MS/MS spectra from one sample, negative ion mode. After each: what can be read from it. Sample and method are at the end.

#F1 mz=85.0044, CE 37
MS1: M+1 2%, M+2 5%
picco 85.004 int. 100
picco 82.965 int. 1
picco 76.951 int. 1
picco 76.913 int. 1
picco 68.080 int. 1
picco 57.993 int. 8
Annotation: Likely formula C2H2N2O2 ([M-H]-, ion C2HN2O2-). Eluted at 5.0 min.
Peak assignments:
57.993 CNO2- (loss of HCN)
85.004 C2HN2O2- (precursor)
Candidates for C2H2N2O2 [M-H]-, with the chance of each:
1-cyano-N-hydroxyformamide, N#CC(=O)NO, p=0.27
not listed, p=0.73

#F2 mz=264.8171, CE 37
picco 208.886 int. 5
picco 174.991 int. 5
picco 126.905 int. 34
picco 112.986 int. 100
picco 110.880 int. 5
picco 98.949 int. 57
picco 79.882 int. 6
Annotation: Unassigned. Eluted at 5.5 min.

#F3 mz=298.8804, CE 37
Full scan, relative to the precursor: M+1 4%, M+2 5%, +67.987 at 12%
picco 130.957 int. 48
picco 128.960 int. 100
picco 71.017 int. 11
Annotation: Unknown. Eluted at 5.6 min.

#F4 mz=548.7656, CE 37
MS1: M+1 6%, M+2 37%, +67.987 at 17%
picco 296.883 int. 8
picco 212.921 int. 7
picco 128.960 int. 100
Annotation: Unknown. Eluted at 5.6 min.

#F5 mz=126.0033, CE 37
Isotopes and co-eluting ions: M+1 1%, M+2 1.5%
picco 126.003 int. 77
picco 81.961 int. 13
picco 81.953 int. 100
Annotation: Unassigned. Eluted at 6.5 min.

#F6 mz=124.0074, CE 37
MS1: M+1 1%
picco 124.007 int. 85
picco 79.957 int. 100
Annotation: [M-H]- of C2H7NO3S: Taurine, NCCS(=O)(=O)O, or an isomer much like it. Class: Organic sulfonic acids and derivatives. Eluted at 6.8 min.
Candidates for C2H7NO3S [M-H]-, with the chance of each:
Taurine, NCCS(=O)(=O)O, p=0.48
not listed, p=0.52

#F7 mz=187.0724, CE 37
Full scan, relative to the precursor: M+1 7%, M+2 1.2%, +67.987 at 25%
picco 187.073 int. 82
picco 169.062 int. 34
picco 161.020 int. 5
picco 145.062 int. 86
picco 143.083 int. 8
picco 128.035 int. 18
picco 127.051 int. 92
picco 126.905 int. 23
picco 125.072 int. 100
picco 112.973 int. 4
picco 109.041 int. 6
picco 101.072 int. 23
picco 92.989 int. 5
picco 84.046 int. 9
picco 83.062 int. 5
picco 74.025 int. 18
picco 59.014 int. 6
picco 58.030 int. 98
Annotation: Putatively Aceglutamide (C7H12N2O4, [M-H]-): CC(=O)NC(CCC(N)=O)C(=O)O No standard was run, so an isomer is possible. Class: Organic acids and derivatives > Carboxylic acids and derivatives. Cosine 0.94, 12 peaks. Eluted at 8.4 min.
Peak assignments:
58.030 C2H4NO-
74.025 C2H4NO2- glycinate
83.062 C4H7N2-
84.046 C4H6NO-
101.072 C4H9N2O- (loss of C3H2O3)
109.041 C5H5N2O- (loss of C2H6O3)
125.072 C6H9N2O- (loss of CH2O3)
127.051 C5H7N2O2- (loss of C2H4O2)
128.035 C5H6NO3- (loss of C2H5NO)
143.083 C6H11N2O2- (loss of CO2)
145.062 C5H9N2O3- (loss of C2H2O)
169.062 C7H9N2O3- (loss of H2O)
187.073 C7H11N2O4- (precursor)

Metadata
Sample origin: Mus musculus
Instrument: Thermo Q Exactive Plus Orbitrap
Genotype: GLS2 knockout
Treatment: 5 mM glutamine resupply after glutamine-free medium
Time: 60 min after glutamine
Material: primary hepatocytes
Sample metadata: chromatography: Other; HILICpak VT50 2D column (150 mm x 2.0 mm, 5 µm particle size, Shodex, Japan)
Project: GLS2KO vs WT mouse hepatocytes
